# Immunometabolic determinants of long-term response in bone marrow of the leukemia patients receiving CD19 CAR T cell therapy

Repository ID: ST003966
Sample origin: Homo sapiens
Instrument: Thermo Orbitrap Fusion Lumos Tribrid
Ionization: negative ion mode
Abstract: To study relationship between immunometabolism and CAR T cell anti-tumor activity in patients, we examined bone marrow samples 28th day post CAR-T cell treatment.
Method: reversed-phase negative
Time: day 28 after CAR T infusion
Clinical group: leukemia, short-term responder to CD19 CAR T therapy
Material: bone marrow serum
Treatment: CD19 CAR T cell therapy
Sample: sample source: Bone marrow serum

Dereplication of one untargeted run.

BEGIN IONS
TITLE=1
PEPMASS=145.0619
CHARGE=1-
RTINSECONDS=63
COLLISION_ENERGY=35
41.9981 100 CNO-
127.0506 23 C5H7N2O2- loss of H2O
74.0243 17 C2H4NO2- glycinate
84.0450 16 C4H6NO- loss of CH3NO2
58.0294 14 C2H4NO- loss of C3H5NO2
145.0612 12 C5H9N2O3- precursor
128.0346 7 C5H6NO3- loss of NH3
109.0401 5 C5H5N2O- loss of 2 H2O
101.0715 5 C4H9N2O- loss of CO2
82.0293 4 C4H4NO- loss of CH5NO2
END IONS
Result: [M-H]-, C5H10N2O3, N=C(O)CCC(N)C(=O)O, Glutamine [level 2]

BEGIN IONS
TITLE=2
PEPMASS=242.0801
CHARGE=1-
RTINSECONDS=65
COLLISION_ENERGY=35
78.9586 100 O3P-
168.0423 10 C4H11NO4P- loss of C3H6O2
152.9952 5 C3H6O5P- loss of C4H11NO
242.0789 5 C7H17NO6P- precursor
END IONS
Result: Composition C7H17NO6P-; not identified further. Class: Organic phosphoric acids and derivatives. Confidence 1.00.

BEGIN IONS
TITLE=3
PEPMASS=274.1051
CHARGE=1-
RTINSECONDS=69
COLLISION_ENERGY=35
128.0346 100 C5H6NO3-
145.0611 77 C5H9N2O3-
127.0506 43 C5H7N2O2-
94.9245 17
84.0449 13 C4H6NO-
96.9215 12
125.8726 10
109.0401 9 C5H5N2O-
82.0293 8 C4H4NO-
101.0714 7 C4H9N2O-
74.0243 7 C2H4NO2-
58.0294 6 C2H4NO-
194.0922 5 C9H12N3O2- loss of CH4O4
238.0824 4
END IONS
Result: Composition C10H16N3O6-; not identified further. Confidence 1.00.

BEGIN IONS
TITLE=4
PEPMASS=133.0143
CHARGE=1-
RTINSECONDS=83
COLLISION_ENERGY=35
71.0134 100 C3H3O2- loss of CH2O3
115.0030 40 C4H3O4- loss of H2O
43.0185 32 C2H3O- loss of C2H2O4
72.9926 22 C2HO3- loss of C2H4O2
78.9585 12
133.0136 11 C4H5O5- precursor
87.0082 10 C3H3O3- loss of CH2O2
115.9201 9
100.9330 8
41.0028 8 C2HO- loss of C2H4O4
96.9691 7
89.0239 6 C3H5O3- loss of CO2
44.9977 5 CHO2- loss of C3H4O3
59.0134 4 C2H3O2- acetate or sugar cross-ring ion
END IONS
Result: Malic acid, C4H6O5, [M-H]-, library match (level 2). SMILES O=C(O)CC(O)C(=O)O

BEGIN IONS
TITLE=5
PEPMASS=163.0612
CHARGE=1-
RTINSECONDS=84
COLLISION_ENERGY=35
44.9977 100 CHO2-
87.0082 75 C3H3O3- loss of C3H8O2
118.9178 74
117.0551 73 C5H9O3- loss of CH2O2
59.0134 59 C2H3O2-
69.0341 51 C4H5O- loss of C2H6O4
163.0604 51 C6H11O5- precursor
94.9245 50
57.0341 43 C3H5O-
134.9129 39
43.0185 36 C2H3O-
118.9919 29
87.0447 27 C4H7O2- loss of C2H4O3
85.0290 27 C4H5O2- loss of C2H6O3
71.0134 24 C3H3O2- loss of C3H8O3
73.0290 19 C3H5O2- loss of C3H6O3
83.0498 19 C5H7O- loss of CH4O4
99.0449 18 C5H7O2- loss of CH2O2 + H2O
END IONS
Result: Composition C6H11O5-; not identified further. Confidence 0.98.

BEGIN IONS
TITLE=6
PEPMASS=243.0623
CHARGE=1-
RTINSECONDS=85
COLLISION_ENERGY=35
153.0298 100 C6H5N2O3- loss of C3H6O3
110.0241 25 C5H4NO2-
111.0194 15 C4H3N2O2- (piece *c1cnc(O)nc1O)
140.0346 12 C6H6NO3-
183.0402 7 C7H7N2O4- loss of C2H4O2
82.0294 6 C4H4NO-
57.9752 3
96.0450 3 C5H6NO-
113.0238 3
END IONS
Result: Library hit: Pseudouridine; C9H12N2O6; [M-H]-; OCC1OC(c2cnc(O)nc2O)C(O)C1O.

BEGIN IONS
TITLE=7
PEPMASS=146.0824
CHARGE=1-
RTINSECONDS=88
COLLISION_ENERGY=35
57.0341 100 C3H5O- loss of C3H7NO2
146.0815 29 C6H12NO3- precursor
101.9332 22
128.0709 17 C6H10NO2- loss of H2O
41.0028 14 C2HO-
99.9253 13
74.0243 13 C2H4NO2- loss of C4H8O
69.0342 11 C4H5O- loss of C2H7NO2
83.9304 10
44.9978 8 CHO2-
41.9982 5 CNO-
84.0448 4 C4H6NO- loss of C2H6O2
120.9346 4
END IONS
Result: C6H12NO3-; most likely C6H13NO3 as [M-H]-. No structure assigned. Confidence 0.95.
Structure candidates for C6H13NO3 [M-H]-, most likely first: 4-hydroxy-leucine, CC(C)(O)CC(N)C(=O)O 0.14; 2-amino-4-hydroxyhexanoic acid, CCC(O)CC(N)C(=O)O 0.06; something else 0.80

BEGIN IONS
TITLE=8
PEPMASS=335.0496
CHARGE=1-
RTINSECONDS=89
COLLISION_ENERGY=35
167.0203 100 C5H3N4O3-
124.0147 17 C4H2N3O2-
96.0199 6 C3H2N3O-
END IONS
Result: Composition C10H7N8O6-; not identified further. Confidence 0.95.

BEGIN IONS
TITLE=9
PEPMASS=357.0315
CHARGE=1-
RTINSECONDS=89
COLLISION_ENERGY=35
167.0203 100 C5H3N4O3-
124.0146 14 C4H2N3O2-
96.0198 5 C3H2N3O-
END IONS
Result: Composition C10H6N8NaO6-; not identified further. Another ion of the same compound would help confirm this. Confidence 0.96.

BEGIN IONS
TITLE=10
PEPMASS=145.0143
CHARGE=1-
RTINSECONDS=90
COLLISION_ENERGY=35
57.0341 100 C3H5O- loss of C2O4
101.0238 90 C4H5O3- loss of CO2
100.9330 81
73.0290 20 C3H5O2- loss of C2O3
80.9952 13
99.9252 13
41.9981 12
83.0497 10
55.0185 8 C3H3O- loss of C2H2O4
101.0602 6
83.0135 4 C4H3O2- loss of CH2O3
44.9979 3
81.0341 3
83.9303 3
87.0086 3
END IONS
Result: C5H5O5-; most likely C5H6O5 as [M-H]-. No structure assigned. Confidence 0.96.
Structure candidates for C5H6O5 [M-H]-, most likely first: Alpha-ketoglutaric acid, O=C(O)CCC(=O)C(=O)O 0.49; 2-formyl-2-methylpropanedioic acid, CC(C=O)(C(=O)O)C(=O)O 0.03; something else 0.48

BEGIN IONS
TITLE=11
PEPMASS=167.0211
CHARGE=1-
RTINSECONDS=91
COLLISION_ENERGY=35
41.9981 100 CNO-
124.0146 29 C4H2N3O2- loss of HNCO
167.0203 20 C5H3N4O3- precursor
69.0090 17 C2HN2O- loss of C3H2N2O2
96.0198 15 C3H2N3O- loss of C2HNO2
97.0038 5 C3HN2O2- loss of C2H2N2O
END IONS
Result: C5H4N4O3, seen as [M-H]-. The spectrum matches Uric acid, Oc1nc(O)c2nc(O)[nH]c2n1 (MSI level 2). Co-elutes with 9, which gives this ion as a fragment: possibly formed in the source.

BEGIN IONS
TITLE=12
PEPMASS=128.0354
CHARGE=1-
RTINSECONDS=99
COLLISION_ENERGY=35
128.0346 100 C5H6NO3- precursor
82.0294 4 C4H4NO- loss of CH2O2
84.0449 3 C4H6NO- loss of CO2
52.0188 1 C3H2N- loss of C2H4O3
41.9981 1 CNO- loss of C4H6O2
54.0346 1 C3H4N- loss of C2H2O3
88.9866 1
43.0020 1
90.0104 1
END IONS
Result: Composition C5H6NO3-; not identified further. Class: Carboxylic acids and derivatives. Confidence 1.00.

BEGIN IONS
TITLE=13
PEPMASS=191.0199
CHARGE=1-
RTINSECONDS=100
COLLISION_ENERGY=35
111.0081 100 C5H3O3- loss of CH4O4
87.0082 83 C3H3O3-
85.0290 51 C4H5O2-
57.0341 28 C3H5O-
41.0028 8 C2HO-
67.0185 8 C4H3O-
43.0185 6 C2H3O-
129.0187 3 C5H5O4- loss of CH2O3
END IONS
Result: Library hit: Citric acid; C6H8O7; [M-H]-; O=C(O)CC(O)(CC(=O)O)C(=O)O.

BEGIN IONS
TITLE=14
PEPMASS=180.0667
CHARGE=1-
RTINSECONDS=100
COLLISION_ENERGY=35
119.0496 100 C8H7O- loss of CH3NO2
72.0086 96 C2H2NO2-
93.0340 59 C6H5O- (piece *c1ccc(O)cc1)
163.0393 43 C9H7O3- loss of NH3
180.0658 42 C9H10NO3- precursor
74.0243 22 C2H4NO2- glycinate
44.9977 9
41.9981 6
92.9193 5
106.0419 5
107.0498 4
END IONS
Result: Putatively Tyrosine (C9H11NO3, [M-H]-): NC(Cc1ccc(O)cc1)C(=O)O

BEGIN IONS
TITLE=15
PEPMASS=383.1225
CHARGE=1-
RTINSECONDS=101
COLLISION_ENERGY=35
180.0657 100 C9H10NO3-
202.0475 27 C9H9NNaO3-
163.0392 22 C9H7O3-
194.9657 20
112.9849 12
119.0495 11 C8H7O-
100.9794 10
68.9953 8
107.0496 7
127.8696 7
162.9122 6
93.0340 6 C6H5O-
288.9517 5
72.0086 5 C2H2NO2-
201.9579 4
383.1216 3 C18H20N2NaO6- precursor
116.9070 3
END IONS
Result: [2M+Na-2H]- of C9H11NO3. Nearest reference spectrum Tyrosine, NC(Cc1ccc(O)cc1)C(=O)O; the fit is partial, so an isomer is as likely.

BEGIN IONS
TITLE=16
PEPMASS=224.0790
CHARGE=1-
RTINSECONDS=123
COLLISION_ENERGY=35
92.0249 100 C4H2N3-
119.0356 47 C5H3N4-
150.0414 47 C5H4N5O- (piece *n1cnc2c(=O)[nH]c(N)nc21)
224.0779 42 C8H10N5O3- precursor
133.0149 25
106.0279 25 C4H2N4-•
65.0141 24 C3HN2-
66.0093 23
120.0197 23
108.0197 17 C4H2N3O-
162.0413 16 C6H4N5O- (piece *Cn1cnc2c(=O)[nH]c(N)nc21)
149.0335 15 C5H3N5O-•
67.0297 13 C3H3N2-
107.0357 10 C4H3N4-
135.0305 7 C5H3N4O- loss of C3H7NO2
65.9981 6 C3NO-
82.0406 5 C3H4N3-
125.0463 4 C4H5N4O- loss of C4H5NO2
END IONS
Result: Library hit: Acyclovir; C8H11N5O3; [M-H]-; Nc1nc2c(ncn2COCCO)c(=O)[nH]1.

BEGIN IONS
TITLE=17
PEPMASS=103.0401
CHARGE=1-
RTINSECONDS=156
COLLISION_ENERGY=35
57.0341 100 C3H5O- loss of CH2O2
103.0395 35 C4H7O3- precursor
END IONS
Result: Composition C4H7O3-; not identified further. Confidence 1.00.

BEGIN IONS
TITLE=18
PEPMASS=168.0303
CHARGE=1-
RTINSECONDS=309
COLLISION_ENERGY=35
67.0185 100 C4H3O- (piece *c1ccco1)
41.0028 29 C2HO-
66.0107 23 C4H2O-•
124.0397 16 C6H6NO2- loss of CO2
95.0133 15 C5H3O2- (piece *C(=O)c1ccco1)
49.0079 14 C4H-
68.0137 13 C3H2NO-
168.0293 12 C7H6NO4- precursor
69.0342 5 C4H5O- loss of C3HNO3
41.9981 4
96.0451 4 C5H6NO- loss of C2O3
END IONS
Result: Neutral formula C7H7NO4 ([M-H]-); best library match N-(2-furoyl)glycine, SMILES O=C(O)CNC(=O)c1ccco1.

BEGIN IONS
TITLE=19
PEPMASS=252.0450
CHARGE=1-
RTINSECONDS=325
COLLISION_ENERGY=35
156.0117 100 C6H6NO2S- loss of C4H4N2O
63.9620 65
92.0500 37 C6H6N-
END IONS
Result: Composition C10H10N3O3S-; not identified further. Class: Benzene and substituted derivatives. May be an in-source fragment. Confidence 1.00.

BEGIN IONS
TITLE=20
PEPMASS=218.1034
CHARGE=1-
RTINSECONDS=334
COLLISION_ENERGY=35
88.0399 100 C3H6NO2-
71.0498 30 C4H7O- (piece *C(C)(C)CO)
146.0815 23 C6H12NO3- (piece *NC(=O)C(O)C(C)(C)CO)
44.0137 16 CH2NO-
71.0134 15 C3H3O2-
99.0446 8 C5H7O2-
127.8695 5
59.0134 3 C2H3O2- acetate or sugar cross-ring ion
END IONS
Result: Level 2: pantothenic acid | C9H17NO5 | [M-H]- | CC(C)(CO)C(O)C(=O)NCCC(=O)O A positional isomer or stereoisomer could give the same spectrum.

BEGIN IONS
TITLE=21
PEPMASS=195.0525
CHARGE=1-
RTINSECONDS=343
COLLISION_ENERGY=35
41.9981 100 CNO-
137.0223 62 C5H3N3O2-•
180.0280 47 C6H4N4O3-•
195.0514 35 C7H7N4O3- precursor
110.0353 30 C4H4N3O- loss of C3H3NO2
130.9917 8
136.0383 5
160.8413 5
89.0209 5
123.0067 4
94.0294 4 C5H4NO-
104.9285 4
113.0208 4
88.0479 3
67.0298 3
88.0147 3
END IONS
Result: Composition C7H7N4O3-; not identified further. Confidence 1.00.

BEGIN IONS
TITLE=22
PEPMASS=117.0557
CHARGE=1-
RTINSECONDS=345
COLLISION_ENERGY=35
71.0498 100 C4H7O- loss of CH2O2
99.9252 91
117.0551 42 C5H9O3- precursor
73.0290 11 C3H5O2- loss of C2H4O
END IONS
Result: Composition C5H9O3-; not identified further. Confidence 0.99.

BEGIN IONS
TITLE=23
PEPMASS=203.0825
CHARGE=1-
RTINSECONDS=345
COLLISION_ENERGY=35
116.0499 100 C8H6N- (piece *c1c[nH]c2ccccc12)
74.0243 90 C2H4NO2- glycinate
142.0655 16 C10H8N- loss of CH3NO2
203.0815 9 C11H11N2O2- precursor
72.0087 7 C2H2NO2-
159.0920 6 C10H11N2- loss of CO2
END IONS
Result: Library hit: Tryptophan; C11H12N2O2; [M-H]-; NC(Cc1c[nH]c2ccccc12)C(=O)O.

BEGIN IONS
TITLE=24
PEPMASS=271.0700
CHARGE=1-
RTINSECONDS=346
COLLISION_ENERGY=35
116.0499 100 C8H6N-
203.0815 65 C11H11N2O2- loss of CHNaO2
74.0243 58 C2H4NO2-
142.0655 21 C10H8N-
130.0655 14 C9H8N-
225.0635 13 C11H10N2NaO2- loss of CH2O2
159.0920 12 C10H11N2-
72.0086 4 C2H2NO2-
END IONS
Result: Composition C12H12N2NaO4-; not identified further. Class: Indoles and derivatives. Another ion of the same compound would help confirm this. Confidence 0.98.

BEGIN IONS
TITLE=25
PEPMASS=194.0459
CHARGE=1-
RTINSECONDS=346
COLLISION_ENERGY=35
93.0340 100 C6H5O-
150.0553 43 C8H8NO2- loss of CO2
92.0262 18 C6H4O-•
194.0450 6 C9H8NO4- precursor
121.0288 4 C7H5O2- loss of C2H3NO2
41.9981 3 CNO-
END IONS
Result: [M-H]- of m-Hydroxyhippuric acid (C9H9NO4); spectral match. C(=O)(O)CNC(=O)c1cccc(O)c1 Could also be Salicyluric acid (O=C(O)CNC(=O)c1ccccc1O).

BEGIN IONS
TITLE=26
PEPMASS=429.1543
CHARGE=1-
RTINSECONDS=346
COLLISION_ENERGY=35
203.0815 100 C11H11N2O2-
225.0635 49 C11H10N2NaO2-
116.0499 31 C8H6N-
159.0920 12 C10H11N2-
74.0243 10 C2H4NO2-
142.0654 9 C10H8N-
130.0655 8 C9H8N-
429.1527 4 C22H22N4NaO4- precursor
204.0849 4
END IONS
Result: Composition C22H22N4NaO4-; not identified further. Another ion of the same compound would help confirm this. Confidence 0.97.

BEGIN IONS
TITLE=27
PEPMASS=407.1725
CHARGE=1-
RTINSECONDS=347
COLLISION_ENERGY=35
203.0815 100 C11H11N2O2-
116.0499 29 C8H6N-
174.9176 16
74.0243 11 C2H4NO2-
159.0921 11 C10H11N2-
192.9280 9
142.0654 7 C10H8N-
202.9123 6
204.0848 3
END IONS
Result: Composition C22H23N4O4-; not identified further. Confidence 0.99.

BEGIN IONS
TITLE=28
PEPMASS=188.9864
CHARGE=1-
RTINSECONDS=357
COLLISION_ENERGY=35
109.0288 100 C6H5O2- loss of SO3
79.9569 13
188.9855 3 C6H5O5S- precursor
END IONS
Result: C6H5O5S-; most likely C6H6O5S as [M-H]-. No structure assigned. Confidence 1.00.
Structure candidates for C6H6O5S [M-H]-, most likely first: Pyrocatechol sulfate, O=S(=O)(O)Oc1ccccc1O 0.23; Quinol sulfate, O=S(=O)(O)Oc1ccc(O)cc1 0.05; something else 0.72

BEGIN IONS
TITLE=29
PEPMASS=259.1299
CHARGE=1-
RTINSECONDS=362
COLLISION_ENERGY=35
128.0346 100 C5H6NO3-
130.0866 95 C6H12NO2-
102.9482 16
165.0424 6
58.9585 6
82.0293 6 C4H4NO-
197.1286 5 C10H17N2O2- loss of CH2O3
241.1184 4 C11H17N2O4- loss of H2O
180.0657 4
146.9379 3
84.0451 3
END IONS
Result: [M-H]- of gamma-Glutamylleucine (C11H20N2O5); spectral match. CC(C)CC(NC(=O)CCC(N)C(=O)O)C(=O)O A positional isomer or stereoisomer could give the same spectrum.
